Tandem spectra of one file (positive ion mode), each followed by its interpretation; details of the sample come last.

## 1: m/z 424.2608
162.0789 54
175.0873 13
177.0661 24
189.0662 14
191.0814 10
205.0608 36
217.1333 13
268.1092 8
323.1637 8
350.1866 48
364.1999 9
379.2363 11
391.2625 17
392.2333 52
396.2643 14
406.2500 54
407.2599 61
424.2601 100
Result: Unknown. RT 71.4 min.

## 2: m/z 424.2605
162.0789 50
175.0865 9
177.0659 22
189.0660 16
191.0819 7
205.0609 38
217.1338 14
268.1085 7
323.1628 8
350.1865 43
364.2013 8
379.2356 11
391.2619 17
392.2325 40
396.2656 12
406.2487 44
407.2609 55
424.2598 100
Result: Unassigned. RT 71.5 min.

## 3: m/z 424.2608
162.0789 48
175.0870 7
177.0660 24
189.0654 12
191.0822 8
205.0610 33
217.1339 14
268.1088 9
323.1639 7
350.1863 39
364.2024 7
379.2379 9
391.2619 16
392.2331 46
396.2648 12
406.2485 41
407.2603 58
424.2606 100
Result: No confident match or formula. RT 71.6 min.

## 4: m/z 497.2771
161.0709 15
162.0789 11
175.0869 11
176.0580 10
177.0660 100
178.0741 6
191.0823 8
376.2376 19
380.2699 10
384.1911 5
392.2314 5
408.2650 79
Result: No annotation. RT 71.6 min.

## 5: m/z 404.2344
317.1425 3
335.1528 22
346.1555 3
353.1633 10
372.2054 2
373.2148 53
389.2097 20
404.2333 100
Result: Not annotated. RT 71.6 min.

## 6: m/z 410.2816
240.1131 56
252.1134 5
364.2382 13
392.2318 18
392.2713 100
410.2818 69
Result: No confident match or formula. RT 71.7 min.

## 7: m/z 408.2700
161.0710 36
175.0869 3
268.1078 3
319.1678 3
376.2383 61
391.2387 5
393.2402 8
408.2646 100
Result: Unknown. RT 71.7 min.

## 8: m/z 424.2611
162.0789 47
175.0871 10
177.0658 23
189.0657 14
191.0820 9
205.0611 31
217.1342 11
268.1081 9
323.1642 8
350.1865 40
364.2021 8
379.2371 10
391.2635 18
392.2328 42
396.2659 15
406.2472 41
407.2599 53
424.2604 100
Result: No annotation. RT 71.7 min.

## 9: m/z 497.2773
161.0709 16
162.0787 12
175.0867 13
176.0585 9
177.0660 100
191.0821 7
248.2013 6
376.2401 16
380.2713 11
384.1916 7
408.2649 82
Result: No confident match or formula. RT 71.8 min.

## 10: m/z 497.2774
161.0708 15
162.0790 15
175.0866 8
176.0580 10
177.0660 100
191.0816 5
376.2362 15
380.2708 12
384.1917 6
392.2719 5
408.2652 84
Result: Unknown. RT 71.8 min.

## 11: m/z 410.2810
240.1130 57
252.1130 5
364.2381 11
392.2321 15
392.2711 100 C25H34N3O+ (loss of H2O)
410.2816 73 C25H36N3O2+ (precursor)
Result: Likely formula C25H35N3O2 ([M+H]+, ion C25H36N3O2+). Estimated probability 0.93. RT 71.9 min.

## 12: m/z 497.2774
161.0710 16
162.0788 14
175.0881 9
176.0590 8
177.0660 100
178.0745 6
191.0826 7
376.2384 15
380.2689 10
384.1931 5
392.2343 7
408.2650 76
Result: No annotation. RT 71.9 min.

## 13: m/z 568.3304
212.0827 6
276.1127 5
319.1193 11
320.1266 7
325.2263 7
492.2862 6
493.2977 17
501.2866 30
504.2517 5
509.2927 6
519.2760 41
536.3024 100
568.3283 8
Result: No annotation. RT 72.1 min.

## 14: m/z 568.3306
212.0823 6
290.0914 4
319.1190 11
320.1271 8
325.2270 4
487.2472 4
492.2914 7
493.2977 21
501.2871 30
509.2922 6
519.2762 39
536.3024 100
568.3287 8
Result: Unassigned. RT 72.2 min.

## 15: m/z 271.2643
55.0553 6 C4H7+
57.0710 61 C4H9+
59.0502 4 C3H7O+
69.0710 24 C5H9+
71.0865 30 C5H11+
73.0659 4 C4H9O+ (loss of C13H26O)
81.0708 8 C6H9+ (loss of C11H26O2)
83.0864 16 C6H11+ (loss of C11H24O2)
85.1021 19 C6H13+ (loss of C11H22O2)
95.0863 6 C7H11+ (loss of C10H24O2)
97.0655 6 C6H9O+ (loss of C11H26O)
97.1018 7 C7H13+ (loss of C10H22O2)
103.0761 43 C5H11O2+ (loss of C12H24)
107.0860 5 C8H11+ (loss of C9H24O2)
109.1018 4 C8H13+ (loss of C9H22O2)
117.0913 23 C6H13O2+ (loss of C11H22)
153.1296 4
271.2636 100 C17H35O2+ (precursor)
Result: Likely formula C17H34O2 ([M+H]+, ion C17H35O2+). Likely class: Fatty Acyls. Estimated probability 0.97. RT 72.2 min.
Candidates for C17H34O2 [M+H]+, with the chance of each: Methyl hexadecanoate, CCCCCCCCCCCCCCCC(=O)OC 37%; something else 63%

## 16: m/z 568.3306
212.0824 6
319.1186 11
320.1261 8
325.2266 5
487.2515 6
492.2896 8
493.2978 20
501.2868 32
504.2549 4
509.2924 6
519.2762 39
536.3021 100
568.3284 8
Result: Unknown. RT 72.2 min.

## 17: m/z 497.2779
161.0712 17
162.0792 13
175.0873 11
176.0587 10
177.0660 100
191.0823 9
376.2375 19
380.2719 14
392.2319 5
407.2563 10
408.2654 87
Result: Unknown. RT 72.3 min.

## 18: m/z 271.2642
55.0553 13 C4H7+
57.0710 52 C4H9+
59.0502 4 C3H7O+
69.0709 25 C5H9+
71.0865 31 C5H11+
81.0709 9 C6H9+ (loss of C11H26O2)
83.0864 19 C6H11+ (loss of C11H24O2)
85.1022 18 C6H13+ (loss of C11H22O2)
89.0605 5
95.0862 11 C7H11+ (loss of C10H24O2)
97.0657 5 C6H9O+ (loss of C11H26O)
97.1019 11 C7H13+ (loss of C10H22O2)
103.0759 34 C5H11O2+ (loss of C12H24)
109.1017 6 C8H13+ (loss of C9H22O2)
117.0915 14 C6H13O2+ (loss of C11H22)
135.1170 4 C10H15+ (loss of C7H20O2)
139.1111 4
271.2631 100 C17H35O2+ (precursor)
Result: Likely formula C17H34O2 ([M+H]+, ion C17H35O2+). Likely class: Fatty Acyls. Estimated probability 0.98. RT 72.3 min.
Candidates for C17H34O2 [M+H]+, with the chance of each: Methyl hexadecanoate, CCCCCCCCCCCCCCCC(=O)OC 38%; something else 62%

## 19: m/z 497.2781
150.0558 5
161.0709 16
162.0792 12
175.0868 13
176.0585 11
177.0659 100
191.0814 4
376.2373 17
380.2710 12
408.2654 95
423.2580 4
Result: Unknown. RT 72.3 min.

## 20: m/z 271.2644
55.0553 12 C4H7+
57.0710 48 C4H9+
69.0708 18 C5H9+
71.0866 23 C5H11+
81.0707 6 C6H9+ (loss of C11H26O2)
83.0864 16 C6H11+ (loss of C11H24O2)
85.1020 19 C6H13+ (loss of C11H22O2)
95.0864 10 C7H11+ (loss of C10H24O2)
97.0654 5 C6H9O+ (loss of C11H26O)
97.1019 12 C7H13+ (loss of C10H22O2)
103.0761 34 C5H11O2+ (loss of C12H24)
107.0859 5 C8H11+ (loss of C9H24O2)
117.0915 19 C6H13O2+ (loss of C11H22)
131.1074 4 C7H15O2+ (loss of C10H20)
135.1172 4 C10H15+ (loss of C7H20O2)
139.1111 3
224.9015 3
271.2632 100 C17H35O2+ (precursor)
Result: Likely formula C17H34O2 ([M+H]+, ion C17H35O2+). Likely class: Fatty Acyls. Estimated probability 0.98. RT 72.3 min.
Candidates for C17H34O2 [M+H]+, with the chance of each: Methyl hexadecanoate, CCCCCCCCCCCCCCCC(=O)OC 38%; something else 62%

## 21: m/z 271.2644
55.0554 7 C4H7+
57.0710 46 C4H9+
69.0709 23 C5H9+
71.0865 40 C5H11+
81.0708 5 C6H9+ (loss of C11H26O2)
83.0863 18 C6H11+ (loss of C11H24O2)
85.1021 18 C6H13+ (loss of C11H22O2)
95.0861 13 C7H11+ (loss of C10H24O2)
97.0655 5 C6H9O+ (loss of C11H26O)
97.1018 13 C7H13+ (loss of C10H22O2)
103.0760 44 C5H11O2+ (loss of C12H24)
109.1017 4 C8H13+ (loss of C9H22O2)
111.1173 5 C8H15+ (loss of C9H20O2)
117.0915 20 C6H13O2+ (loss of C11H22)
121.1017 6 C9H13+ (loss of C8H22O2)
131.1069 6 C7H15O2+ (loss of C10H20)
139.1123 4 C9H15O+ (loss of C8H20O)
271.2634 100 C17H35O2+ (precursor)
Result: Likely formula C17H34O2 ([M+H]+, ion C17H35O2+). Estimated probability 0.98. RT 72.4 min.
Candidates for C17H34O2 [M+H]+, with the chance of each: Methyl hexadecanoate, CCCCCCCCCCCCCCCC(=O)OC 38%; something else 62%

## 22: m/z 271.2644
55.0552 11 C4H7+
57.0710 53 C4H9+
69.0709 21 C5H9+
71.0503 4 C4H7O+
71.0865 31 C5H11+
83.0864 22 C6H11+ (loss of C11H24O2)
85.1020 18 C6H13+ (loss of C11H22O2)
95.0864 17 C7H11+ (loss of C10H24O2)
97.0653 5 C6H9O+ (loss of C11H26O)
97.1018 14 C7H13+ (loss of C10H22O2)
101.0604 4 C5H9O2+ (loss of C12H26)
103.0760 39 C5H11O2+ (loss of C12H24)
109.1018 6 C8H13+ (loss of C9H22O2)
111.0810 5 C7H11O+ (loss of C10H24O)
117.0915 16 C6H13O2+ (loss of C11H22)
131.1073 5 C7H15O2+ (loss of C10H20)
135.1176 5 C10H15+ (loss of C7H20O2)
271.2632 100 C17H35O2+ (precursor)
Result: Likely formula C17H34O2 ([M+H]+, ion C17H35O2+). Likely class: Fatty Acyls. Estimated probability 0.98. RT 72.4 min.
Candidates for C17H34O2 [M+H]+, with the chance of each: Methyl hexadecanoate, CCCCCCCCCCCCCCCC(=O)OC 38%; something else 62%

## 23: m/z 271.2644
55.0553 6 C4H7+
57.0710 49 C4H9+
69.0708 21 C5H9+
71.0865 32 C5H11+
73.0657 4 C4H9O+ (loss of C13H26O)
81.0707 6 C6H9+ (loss of C11H26O2)
83.0863 16 C6H11+ (loss of C11H24O2)
85.1019 20 C6H13+ (loss of C11H22O2)
95.0861 10 C7H11+ (loss of C10H24O2)
97.0653 4 C6H9O+ (loss of C11H26O)
97.1021 12 C7H13+ (loss of C10H22O2)
103.0760 33 C5H11O2+ (loss of C12H24)
109.1019 4 C8H13+ (loss of C9H22O2)
117.0916 22 C6H13O2+ (loss of C11H22)
131.1073 6 C7H15O2+ (loss of C10H20)
135.1176 4 C10H15+ (loss of C7H20O2)
149.1328 4 C11H17+ (loss of C6H18O2)
271.2632 100 C17H35O2+ (precursor)
Result: Likely formula C17H34O2 ([M+H]+, ion C17H35O2+). Likely class: Fatty Acyls. Estimated probability 0.97. RT 72.4 min.
Candidates for C17H34O2 [M+H]+, with the chance of each: Methyl hexadecanoate, CCCCCCCCCCCCCCCC(=O)OC 38%; something else 62%

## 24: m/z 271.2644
55.0553 15 C4H7+
57.0710 49 C4H9+
69.0709 14 C5H9+
71.0864 31 C5H11+
81.0706 11 C6H9+ (loss of C11H26O2)
83.0864 18 C6H11+ (loss of C11H24O2)
85.1021 16 C6H13+ (loss of C11H22O2)
89.0603 4
95.0864 11 C7H11+ (loss of C10H24O2)
97.1019 14 C7H13+ (loss of C10H22O2)
101.0607 5 C5H9O2+ (loss of C12H26)
103.0759 34 C5H11O2+ (loss of C12H24)
109.1017 5 C8H13+ (loss of C9H22O2)
117.0914 17 C6H13O2+ (loss of C11H22)
121.1015 6 C9H13+ (loss of C8H22O2)
135.1173 10 C10H15+ (loss of C7H20O2)
243.2134 4
271.2634 100 C17H35O2+ (precursor)
Result: Likely formula C17H34O2 ([M+H]+, ion C17H35O2+). Estimated probability 0.97. RT 72.4 min.
Candidates for C17H34O2 [M+H]+, with the chance of each: Methyl hexadecanoate, CCCCCCCCCCCCCCCC(=O)OC 38%; something else 62%

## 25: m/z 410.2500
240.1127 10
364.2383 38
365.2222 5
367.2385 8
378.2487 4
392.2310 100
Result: Unknown. RT 72.4 min.

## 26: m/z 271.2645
55.0553 12 C4H7+
57.0710 57 C4H9+
67.0552 4 C5H7+
69.0709 18 C5H9+
71.0865 29 C5H11+
81.0707 6 C6H9+ (loss of C11H26O2)
83.0862 25 C6H11+ (loss of C11H24O2)
85.1020 19 C6H13+ (loss of C11H22O2)
89.0606 5
95.0864 7 C7H11+ (loss of C10H24O2)
97.1019 6 C7H13+ (loss of C10H22O2)
103.0760 42 C5H11O2+ (loss of C12H24)
109.1020 5 C8H13+ (loss of C9H22O2)
111.0808 5 C7H11O+ (loss of C10H24O)
117.0916 25 C6H13O2+ (loss of C11H22)
121.1016 4 C9H13+ (loss of C8H22O2)
135.1169 4 C10H15+ (loss of C7H20O2)
271.2634 100 C17H35O2+ (precursor)
Result: Likely formula C17H34O2 ([M+H]+, ion C17H35O2+). Likely class: Fatty Acyls. Estimated probability 0.97. RT 72.5 min.
Candidates for C17H34O2 [M+H]+, with the chance of each: Methyl hexadecanoate, CCCCCCCCCCCCCCCC(=O)OC 38%; something else 62%

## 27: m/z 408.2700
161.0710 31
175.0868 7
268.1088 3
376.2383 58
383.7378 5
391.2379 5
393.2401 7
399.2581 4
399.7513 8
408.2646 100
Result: Unassigned. RT 72.5 min.

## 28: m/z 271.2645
55.0553 12 C4H7+
57.0709 56 C4H9+
69.0708 26 C5H9+
71.0865 35 C5H11+
81.0707 4 C6H9+ (loss of C11H26O2)
83.0863 20 C6H11+ (loss of C11H24O2)
85.1021 14 C6H13+ (loss of C11H22O2)
93.0704 4 C7H9+ (loss of C10H26O2)
95.0862 6 C7H11+ (loss of C10H24O2)
97.1019 18 C7H13+ (loss of C10H22O2)
103.0759 37 C5H11O2+ (loss of C12H24)
107.0862 4 C8H11+ (loss of C9H24O2)
109.1025 4 C8H13+ (loss of C9H22O2)
111.0808 5 C7H11O+ (loss of C10H24O)
117.0915 20 C6H13O2+ (loss of C11H22)
121.1016 5 C9H13+ (loss of C8H22O2)
131.1063 5
271.2632 100 C17H35O2+ (precursor)
Result: Likely formula C17H34O2 ([M+H]+, ion C17H35O2+). Estimated probability 0.98. RT 72.5 min.
Candidates for C17H34O2 [M+H]+, with the chance of each: Methyl hexadecanoate, CCCCCCCCCCCCCCCC(=O)OC 38%; something else 62%

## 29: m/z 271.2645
55.0554 4 C4H7+
57.0710 50 C4H9+
67.0551 4 C5H7+
69.0708 22 C5H9+
71.0866 25 C5H11+
81.0706 11 C6H9+ (loss of C11H26O2)
83.0864 16 C6H11+ (loss of C11H24O2)
85.1021 17 C6H13+ (loss of C11H22O2)
95.0863 6 C7H11+ (loss of C10H24O2)
97.1020 13 C7H13+ (loss of C10H22O2)
103.0759 29 C5H11O2+ (loss of C12H24)
117.0916 19 C6H13O2+ (loss of C11H22)
121.1023 3 C9H13+ (loss of C8H22O2)
131.1072 7 C7H15O2+ (loss of C10H20)
139.1111 3
149.1322 4
200.2003 4
271.2632 100 C17H35O2+ (precursor)
Result: Likely formula C17H34O2 ([M+H]+, ion C17H35O2+). Likely class: Fatty Acyls. Estimated probability 0.97. RT 72.5 min.
Candidates for C17H34O2 [M+H]+, with the chance of each: Methyl hexadecanoate, CCCCCCCCCCCCCCCC(=O)OC 37%; something else 63%

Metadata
Organism: Streptomyces coelicolor
Instrument: Diones UltiMate 3000
Preparation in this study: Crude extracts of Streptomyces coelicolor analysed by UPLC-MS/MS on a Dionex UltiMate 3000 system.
Title: Streptomyces data August 2019
